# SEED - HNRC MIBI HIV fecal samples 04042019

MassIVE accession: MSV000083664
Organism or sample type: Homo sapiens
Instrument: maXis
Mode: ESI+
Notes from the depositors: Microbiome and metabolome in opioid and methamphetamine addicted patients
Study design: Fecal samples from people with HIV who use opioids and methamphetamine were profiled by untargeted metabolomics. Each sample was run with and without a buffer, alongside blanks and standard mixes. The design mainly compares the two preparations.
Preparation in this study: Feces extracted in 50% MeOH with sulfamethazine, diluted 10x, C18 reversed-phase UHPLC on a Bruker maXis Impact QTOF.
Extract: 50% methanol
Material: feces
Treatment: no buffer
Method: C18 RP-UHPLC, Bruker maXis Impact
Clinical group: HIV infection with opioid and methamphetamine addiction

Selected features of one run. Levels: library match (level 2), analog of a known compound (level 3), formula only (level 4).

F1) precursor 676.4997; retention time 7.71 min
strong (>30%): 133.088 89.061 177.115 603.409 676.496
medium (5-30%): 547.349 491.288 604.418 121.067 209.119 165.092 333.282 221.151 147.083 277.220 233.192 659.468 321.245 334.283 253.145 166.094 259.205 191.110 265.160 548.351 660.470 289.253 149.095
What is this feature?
Likely formula C36H66O10 ([M+NH4]+, ion C36H70NO10+). Likely class: Benzene and substituted derivatives. (p = 0.95).
Peak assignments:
  547.349 = C28H51O10+
  491.288 = C24H43O10+
  333.282 = C22H37O2+
  321.245 = C20H33O3+
  289.253 = C20H33O+
  277.220 = C18H29O2+
  265.160 = C19H21O+
  253.145 = C14H21O4+
  233.192 = C16H25O+
  209.119 = C12H17O3+
  191.110 = C12H15O2+
  165.092 = C10H13O2+
  147.083 = C10H11O+

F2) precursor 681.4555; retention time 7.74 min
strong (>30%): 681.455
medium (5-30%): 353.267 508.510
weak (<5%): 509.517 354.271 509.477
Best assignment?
Likely formula C36H66O10 ([M+Na]+, ion C36H66NaO10+). Likely class: Benzene and substituted derivatives. Another ion of the same compound would help confirm this. (p = 0.90).
Peak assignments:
  681.455 = precursor
  353.267 = C19H38NaO4+

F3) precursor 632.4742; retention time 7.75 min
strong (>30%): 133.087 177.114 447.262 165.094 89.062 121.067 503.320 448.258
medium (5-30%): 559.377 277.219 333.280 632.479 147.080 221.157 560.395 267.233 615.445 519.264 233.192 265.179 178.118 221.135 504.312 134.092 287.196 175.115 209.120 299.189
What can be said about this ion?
The ion is C34H66NO9+. Likely class: Benzene and substituted derivatives. (p = 0.99).
Peak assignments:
  632.479 = precursor
  448.258 = C21H38NO9+
  447.262 = C22H39O9+
  333.280 = C22H37O2+
  299.189 = C16H27O5+
  277.219 = C18H29O2+
  267.233 = C17H31O2+
  233.192 = C16H25O+
  221.157 = C14H21O2+
  221.135 = C17H17+
  209.120 = C12H17O3+
  175.115 = C12H15O+
  121.067 = C8H9O+

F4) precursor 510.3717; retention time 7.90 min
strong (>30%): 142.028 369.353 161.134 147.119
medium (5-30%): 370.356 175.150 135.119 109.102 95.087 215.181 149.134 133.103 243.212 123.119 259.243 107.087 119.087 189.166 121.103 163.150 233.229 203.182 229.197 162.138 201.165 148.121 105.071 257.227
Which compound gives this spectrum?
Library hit: CC(C)CCCC(C)C1CCC2C3CC=C4CC(OP(=O)(O)OCCN)CCC4(C)C3CCC12C; C29H52NO4P; [M+H]+.
Peak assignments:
  369.353 = C27H45+ (*C1CCC2(C)C(=CCC3C2CCC2(C)C(C(C)CCCC(C)C)CCC32)C1)
  259.243 = C19H31+
  257.227 = C19H29+
  243.212 = C18H27+
  233.229 = C17H29+
  229.197 = C17H25+
  215.181 = C16H23+
  203.182 = C15H23+
  201.165 = C15H21+
  189.166 = C14H21+
  175.150 = C13H19+
  163.150 = C12H19+
  161.134 = C12H17+
  149.134 = C11H17+
  147.119 = C11H15+
  142.028 = C2H9NO4P+
  135.119 = C10H15+
  133.103 = C10H13+
  123.119 = C9H15+
  121.103 = C9H13+
  119.087 = C9H11+
  109.102 = C8H13+
  107.087 = C8H11+
  105.071 = C8H9+
  95.087 = C7H11+

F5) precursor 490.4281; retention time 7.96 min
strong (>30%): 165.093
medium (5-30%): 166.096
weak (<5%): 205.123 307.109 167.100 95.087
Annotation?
The ion is C31H56NO3+. Likely class: Prenol lipids. (p = 0.96).
Peak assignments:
  205.123 = C13H17O2+
  165.093 = C10H13O2+

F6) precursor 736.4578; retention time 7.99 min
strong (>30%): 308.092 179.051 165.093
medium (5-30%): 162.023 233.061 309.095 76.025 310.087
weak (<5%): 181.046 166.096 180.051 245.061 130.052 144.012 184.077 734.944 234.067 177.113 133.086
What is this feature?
The ion is C39H66N3O8S+. (p = 0.96).
Peak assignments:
  165.093 = C10H13O2+
  162.023 = C5H8NO3S+

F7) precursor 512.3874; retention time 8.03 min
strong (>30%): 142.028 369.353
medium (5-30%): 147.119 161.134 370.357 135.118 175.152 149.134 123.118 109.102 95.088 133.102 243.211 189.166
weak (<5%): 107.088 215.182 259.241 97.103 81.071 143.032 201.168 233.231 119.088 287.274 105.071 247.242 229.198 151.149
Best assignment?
Likely formula C29H54NO4P ([M+H]+, ion C29H55NO4P+). Likely class: Steroids and steroid derivatives. (p = 0.78).
Chance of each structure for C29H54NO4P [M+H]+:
  CC(C)CCCC(C)C1CCC2C3CCC4CC(OP(=O)(O)OCCN)CCC4(C)C3CCC12C (in silico) (16%)
  none of these (84%)
Peak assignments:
  369.353 = C27H45+
  243.211 = C18H27+
  215.182 = C16H23+
  189.166 = C14H21+
  161.134 = C12H17+
  149.134 = C11H17+
  147.119 = C11H15+
  142.028 = C2H9NO4P+
  135.118 = C10H15+
  133.102 = C10H13+
  123.118 = C9H15+
  109.102 = C8H13+
  107.088 = C8H11+
  97.103 = C7H13+
  95.088 = C7H11+

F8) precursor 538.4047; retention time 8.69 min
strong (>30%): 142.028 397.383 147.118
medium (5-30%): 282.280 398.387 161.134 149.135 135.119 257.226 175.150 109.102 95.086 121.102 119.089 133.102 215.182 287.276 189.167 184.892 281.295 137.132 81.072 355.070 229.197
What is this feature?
C31H56NO4P, [M+H]+: CCC(CCC(C)C1CCC2C3CC=C4CC(OP(=O)(O)OCCN)CCC4(C)C3CCC12C)C(C)C or an isomer (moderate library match).
Peak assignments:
  397.383 = C29H49+
  287.276 = C21H35+
  229.197 = C17H25+
  215.182 = C16H23+
  175.150 = C13H19+
  161.134 = C12H17+
  149.135 = C11H17+
  147.118 = C11H15+
  142.028 = C2H9NO4P+
  135.119 = C10H15+
  133.102 = C10H13+
  121.102 = C9H13+
  109.102 = C8H13+
  95.086 = C7H11+
  81.072 = C6H9+

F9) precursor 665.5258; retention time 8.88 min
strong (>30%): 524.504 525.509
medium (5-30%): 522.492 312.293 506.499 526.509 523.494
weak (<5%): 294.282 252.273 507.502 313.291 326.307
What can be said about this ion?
Likely formula C35H73N2O7P ([M+H]+, ion C35H74N2O7P+). Likely class: Organic phosphoric acids and derivatives. (p = 0.98).
Peak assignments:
  524.504 = C33H66NO3+
  522.492 = C33H64NO3+
  506.499 = C33H64NO2+
  312.293 = C19H38NO2+
  294.282 = C19H36NO+

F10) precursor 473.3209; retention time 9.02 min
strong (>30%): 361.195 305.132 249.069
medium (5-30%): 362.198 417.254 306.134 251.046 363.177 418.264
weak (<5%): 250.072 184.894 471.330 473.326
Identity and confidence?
Likely formula C29H45O3P ([M+H]+, ion C29H46O3P+). Likely class: Benzene and substituted derivatives. (p = 0.94).
Chance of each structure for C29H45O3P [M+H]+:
  CC(C)(C)c1ccc(OP(C)(=O)Oc2ccc(C(C)(C)C)cc2C(C)(C)C)c(C(C)(C)C)c1 (25%)
  bis(2,4-ditert-butylphenyl) methyl phosphite, COP(Oc1ccc(C(C)(C)C)cc1C(C)(C)C)Oc1ccc(C(C)(C)C)cc1C(C)(C)C (14%)
  Cc1cc(C(C)(C)C)c(OP(O)Oc2ccc(C(C)(C)C)cc2C(C)(C)C)c(C(C)(C)C)c1 (11%)
  none of these (50%)
Peak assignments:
  473.326 = precursor
  361.195 = C21H30O3P+
  305.132 = C17H22O3P+
  249.069 = C13H14O3P+

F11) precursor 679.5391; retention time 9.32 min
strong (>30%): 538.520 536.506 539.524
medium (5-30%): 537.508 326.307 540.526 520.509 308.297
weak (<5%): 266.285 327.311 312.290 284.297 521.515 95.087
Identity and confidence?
Lipid PE-Cer 34:0;O3 (C36H75N2O7P, [M+H]+); chains and positions are not fixed. (p = 0.97).
Peak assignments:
  536.506 = C34H66NO3+
  326.307 = C20H40NO2+
  308.297 = C20H38NO+

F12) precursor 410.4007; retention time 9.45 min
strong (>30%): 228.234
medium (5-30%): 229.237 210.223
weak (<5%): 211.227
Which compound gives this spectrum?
The ion is C26H52NO2+. Likely class: Fatty Acyls. (p = 0.97).
Peak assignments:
  228.234 = C14H30NO+
  210.223 = C14H28N+

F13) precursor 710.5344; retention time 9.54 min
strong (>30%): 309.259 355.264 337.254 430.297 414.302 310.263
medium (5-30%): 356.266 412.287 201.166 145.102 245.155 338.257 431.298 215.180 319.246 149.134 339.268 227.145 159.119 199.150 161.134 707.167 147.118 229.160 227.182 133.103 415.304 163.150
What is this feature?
Likely formula C44H71NO6 ([M+H]+, ion C44H72NO6+). Likely class: Steroids and steroid derivatives. (p = 0.96).
Chance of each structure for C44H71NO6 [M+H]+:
  CCCCCC=CCC=CCCCCCCCC(=O)OC1CCC2(C)C(CCC3C2CC(=O)C2(C)C(C(C)CCC(=O)NCC(=O)O)CCC32)C1 (in silico) (21%)
  none of these (79%)
Peak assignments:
  430.297 = C26H40NO4+
  414.302 = C26H40NO3+
  412.287 = C26H38NO3+
  355.264 = C24H35O2+
  339.268 = C24H35O+
  337.254 = C24H33O+
  319.246 = C24H31+
  309.259 = C23H33+
  245.155 = C16H21O2+
  229.160 = C16H21O+
  227.182 = C17H23+
  227.145 = C16H19O+
  215.180 = C16H23+
  201.166 = C15H21+
  199.150 = C15H19+
  163.150 = C12H19+
  161.134 = C12H17+
  159.119 = C12H15+
  149.134 = C11H17+
  147.118 = C11H15+
  145.102 = C11H13+
  133.103 = C10H13+

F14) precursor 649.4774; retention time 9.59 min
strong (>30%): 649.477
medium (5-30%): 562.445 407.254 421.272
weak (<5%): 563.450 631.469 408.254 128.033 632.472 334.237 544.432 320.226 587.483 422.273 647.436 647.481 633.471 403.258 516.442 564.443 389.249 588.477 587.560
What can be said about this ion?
Likely formula C35H66N2O7 ([M+Na]+, ion C35H66N2NaO7+). Likely class: Carboxylic acids and derivatives. (p = 0.99).
Chance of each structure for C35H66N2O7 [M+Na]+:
  CCCCCCCCCCCCCCC(=O)OC(CCCCCCC)CCCCCCC(=O)NCC(=O)NC(CO)C(=O)O (9%)
  CC(C)CCCCCCCCCCCC(=O)OC(CCCCCCCCCC(C)C)CC(=O)NCC(=O)NC(CO)C(=O)O (in silico) (7%)
  NAGlySer 14:0/16:0, CCCCCCCCCCCCCC(=O)OC(CCCCCCCC)CCCCCCC(=O)NCC(=O)NC(CO)C(=O)O (7%)
  CC(C)CCCCCCCCCCC(=O)OC(CCCCCCCCCCC(C)C)CC(=O)NCC(=O)NC(CO)C(=O)O (in silico) (5%)
  none of these (72%)
Peak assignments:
  649.477 = precursor
  631.469 = C35H64N2NaO6+ (H2O lost)
  587.483 = C34H64N2NaO4+ (CH2O3 lost)
  562.445 = C32H61NNaO5+ (C3H5NO2 lost)
  421.272 = C21H38N2NaO5+
  407.254 = C20H36N2NaO5+
  403.258 = C21H36N2NaO4+
  334.237 = C18H33NNaO3+
  320.226 = C19H30NO3+
  128.033 = C3H7NNaO3+

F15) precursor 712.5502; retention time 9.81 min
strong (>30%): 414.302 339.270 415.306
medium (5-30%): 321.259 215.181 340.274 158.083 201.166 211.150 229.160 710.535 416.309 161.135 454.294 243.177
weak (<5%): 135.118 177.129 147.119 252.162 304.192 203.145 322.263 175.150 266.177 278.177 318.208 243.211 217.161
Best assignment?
The ion is C44H74NO6+. Likely class: Steroids and steroid derivatives. (p = 0.96).
Peak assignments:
  339.270 = C24H35O+
  321.259 = C24H33+
  304.192 = C18H26NO3+
  252.162 = C14H22NO3+
  243.177 = C17H23O+
  229.160 = C16H21O+
  215.181 = C16H23+
  211.150 = C16H19+
  201.166 = C15H21+
  177.129 = C12H17O+
  161.135 = C12H17+
  158.083 = C7H12NO3+
  147.119 = C11H15+
  135.118 = C10H15+

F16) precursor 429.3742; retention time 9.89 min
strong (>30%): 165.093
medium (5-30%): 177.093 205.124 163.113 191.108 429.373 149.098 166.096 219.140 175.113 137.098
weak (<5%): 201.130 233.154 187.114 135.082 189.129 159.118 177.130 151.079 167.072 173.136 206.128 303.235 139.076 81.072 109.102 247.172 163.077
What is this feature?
The ion is C29H49O2+. Likely class: Prenol lipids. (p = 0.99).
Chance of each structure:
  Cc1c(C)c2c(c(C)c1O)C=CC(C)(CCCC(C)CCCC(C)CCCC(C)C)O2 as [M+H]+ (12%)
  Tocopherylquinone, CC1=C(C)C(=O)C(CCC(C)(O)CCCC(C)CCCC(C)CCCC(C)C)=C(C)C1=O as [M+H-H2O]+ (9%)
  Cc1c(C)c2c(c(C)c1O)CCC(C)(CCCC(C)CCCC(C)CCCC(C)(C)O)O2 as [M+H-H2O]+ (4%)
  13-hydroxy-alpha-tocopherol, Cc1c(C)c2c(c(C)c1O)CCC(C)(CCCC(C)CCCC(C)CCCC(C)CO)O2 as [M+H-H2O]+ (3%)
  none of these (72%)
Peak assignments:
  429.373 = precursor
  233.154 = C15H21O2+
  219.140 = C14H19O2+
  205.124 = C13H17O2+
  201.130 = C14H17O+
  191.108 = C12H15O2+
  177.093 = C11H13O2+
  175.113 = C12H15O+
  165.093 = C10H13O2+
  163.113 = C11H15O+
  149.098 = C10H13O+
  137.098 = C9H13O+

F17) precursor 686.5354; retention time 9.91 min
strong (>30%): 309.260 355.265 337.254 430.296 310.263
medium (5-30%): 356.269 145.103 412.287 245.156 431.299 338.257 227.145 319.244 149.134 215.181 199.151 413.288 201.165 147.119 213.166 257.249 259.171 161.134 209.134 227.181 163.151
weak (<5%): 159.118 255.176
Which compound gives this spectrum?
Likely formula C42H71NO6 ([M+H]+, ion C42H72NO6+). Likely class: Steroids and steroid derivatives. (p = 0.98).
Chance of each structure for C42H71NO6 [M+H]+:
  CCCCCCCCCCCCCCCC(=O)OC1CCC2(C)C(CCC3C2CC(=O)C2(C)C(C(C)CCC(=O)NCC(=O)O)CCC32)C1 (in silico) (18%)
  none of these (82%)
Peak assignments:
  430.296 = C26H40NO4+
  412.287 = C26H38NO3+
  355.265 = C24H35O2+
  337.254 = C24H33O+
  319.244 = C24H31+
  309.260 = C23H33+
  259.171 = C17H23O2+
  257.249 = C16H33O2+
  255.176 = C18H23O+
  245.156 = C16H21O2+
  227.181 = C17H23+
  227.145 = C16H19O+
  215.181 = C16H23+
  213.166 = C16H21+
  209.134 = C16H17+
  201.165 = C15H21+
  199.151 = C15H19+
  163.151 = C12H19+
  161.134 = C12H17+
  159.118 = C12H15+
  149.134 = C11H17+
  147.119 = C11H15+
  145.103 = C11H13+

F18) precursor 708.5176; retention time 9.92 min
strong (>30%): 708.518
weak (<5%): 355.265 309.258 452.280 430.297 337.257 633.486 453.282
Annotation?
Likely formula C42H71NO6 ([M+Na]+, ion C42H71NNaO6+). Likely class: Steroids and steroid derivatives. Another ion of the same compound would help confirm this. (p = 0.91).
Peak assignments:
  708.518 = precursor
  633.486 = C40H66NaO4+ (C2H5NO2 lost)
  452.280 = C26H39NNaO4+
  337.257 = C24H33O+

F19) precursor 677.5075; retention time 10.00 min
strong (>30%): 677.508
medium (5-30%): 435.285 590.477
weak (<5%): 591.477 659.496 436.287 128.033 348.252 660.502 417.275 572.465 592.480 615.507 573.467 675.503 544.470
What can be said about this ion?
Likely formula C37H70N2O7 ([M+Na]+, ion C37H70N2NaO7+). Likely class: Carboxylic acids and derivatives. (p = 0.99).
Chance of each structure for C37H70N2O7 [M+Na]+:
  CC(C)CCCCCCCCCCCC(=O)OC(CCCCCCCCCCCC(C)C)CC(=O)NCC(=O)NC(CO)C(=O)O (48%)
  NAGlySer 15:0/17:0, CCCCCCCCCCCCCCC(=O)OC(CCCCCCCC)CCCCCCCC(=O)NCC(=O)NC(CO)C(=O)O (7%)
  CCCC(C)CCCCCCCCCC(CC(=O)NCC(=O)NC(CO)C(=O)O)OC(=O)CCCCCCCCCCCC(C)C (5%)
  none of these (40%)
Peak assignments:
  590.477 = C34H65NNaO5+ (C3H5NO2 lost)
  572.465 = C34H63NNaO4+
  435.285 = C22H40N2NaO5+
  417.275 = C22H38N2NaO4+
  348.252 = C19H35NNaO3+
  128.033 = C3H7NNaO3+

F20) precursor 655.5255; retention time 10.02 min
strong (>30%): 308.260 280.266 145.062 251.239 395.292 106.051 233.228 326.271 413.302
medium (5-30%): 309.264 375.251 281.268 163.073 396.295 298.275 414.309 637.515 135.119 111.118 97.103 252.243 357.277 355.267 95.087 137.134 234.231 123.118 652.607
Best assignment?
Likely formula C37H70N2O7 ([M+H]+, ion C37H71N2O7+). Likely class: Carboxylic acids and derivatives. (p = 1.00).
Chance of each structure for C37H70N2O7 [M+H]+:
  CC(C)CCCCCCCCCCCC(=O)OC(CCCCCCCCCCCC(C)C)CC(=O)NCC(=O)NC(CO)C(=O)O (49%)
  NAGlySer 15:0/17:0, CCCCCCCCCCCCCCC(=O)OC(CCCCCCCC)CCCCCCCC(=O)NCC(=O)NC(CO)C(=O)O (5%)
  none of these (46%)
Peak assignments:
  413.302 = C22H41N2O5+
  395.292 = C22H39N2O4+
  375.251 = C18H35N2O6+
  357.277 = C19H37N2O4+
  355.267 = C24H35O2+
  326.271 = C19H36NO3+
  308.260 = C19H34NO2+
  298.275 = C18H36NO2+
  280.266 = C18H34NO+
  251.239 = C17H31O+
  233.228 = C17H29+
  163.073 = C5H11N2O4+
  145.062 = C5H9N2O3+
  137.134 = C10H17+
  135.119 = C10H15+
  123.118 = C9H15+
  111.118 = C8H15+
  106.051 = C3H8NO3+
  97.103 = C7H13+
  95.087 = C7H11+

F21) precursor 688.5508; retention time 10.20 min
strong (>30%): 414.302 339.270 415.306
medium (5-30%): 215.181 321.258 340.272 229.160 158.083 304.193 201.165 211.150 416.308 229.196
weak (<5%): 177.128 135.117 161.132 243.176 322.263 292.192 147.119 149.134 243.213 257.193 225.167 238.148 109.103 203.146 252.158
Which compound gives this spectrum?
Likely formula C42H73NO6 ([M+H]+, ion C42H74NO6+). Likely class: Steroids and steroid derivatives. (p = 0.96).
Chance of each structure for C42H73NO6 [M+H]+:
  CCCCCCCCCCCCCCCC(=O)OC1CCC2(C)C(CCC3C2CC(O)C2(C)C(C(C)CCC(=O)NCC(=O)O)CCC32)C1 (45%)
  none of these (55%)
Peak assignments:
  414.302 = C26H40NO3+
  339.270 = C24H35O+
  321.258 = C24H33+
  304.193 = C18H26NO3+
  229.196 = C17H25+
  229.160 = C16H21O+
  215.181 = C16H23+
  211.150 = C16H19+
  201.165 = C15H21+
  177.128 = C12H17O+
  158.083 = C7H12NO3+
  135.117 = C10H15+

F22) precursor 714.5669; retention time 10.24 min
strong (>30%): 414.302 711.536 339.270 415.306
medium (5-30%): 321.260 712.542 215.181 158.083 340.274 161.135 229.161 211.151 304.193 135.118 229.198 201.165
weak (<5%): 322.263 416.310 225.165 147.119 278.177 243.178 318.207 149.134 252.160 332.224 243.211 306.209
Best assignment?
Likely formula C44H75NO6 ([M+H]+, ion C44H76NO6+). Likely class: Steroids and steroid derivatives. (p = 0.94).
Chance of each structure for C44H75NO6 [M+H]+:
  CCCCCCCCC=CCCCCCCCC(=O)OC1CCC2(C)C(CCC3C2CC(O)C2(C)C(C(C)CCC(=O)NCC(=O)O)CCC32)C1 (in silico) (14%)
  none of these (86%)
Peak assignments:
  339.270 = C24H35O+
  321.260 = C24H33+
  304.193 = C18H26NO3+
  229.198 = C17H25+
  229.161 = C16H21O+
  225.165 = C17H21+
  215.181 = C16H23+
  211.151 = C16H19+
  201.165 = C15H21+
  161.135 = C12H17+
  158.083 = C7H12NO3+
  147.119 = C11H15+
  135.118 = C10H15+
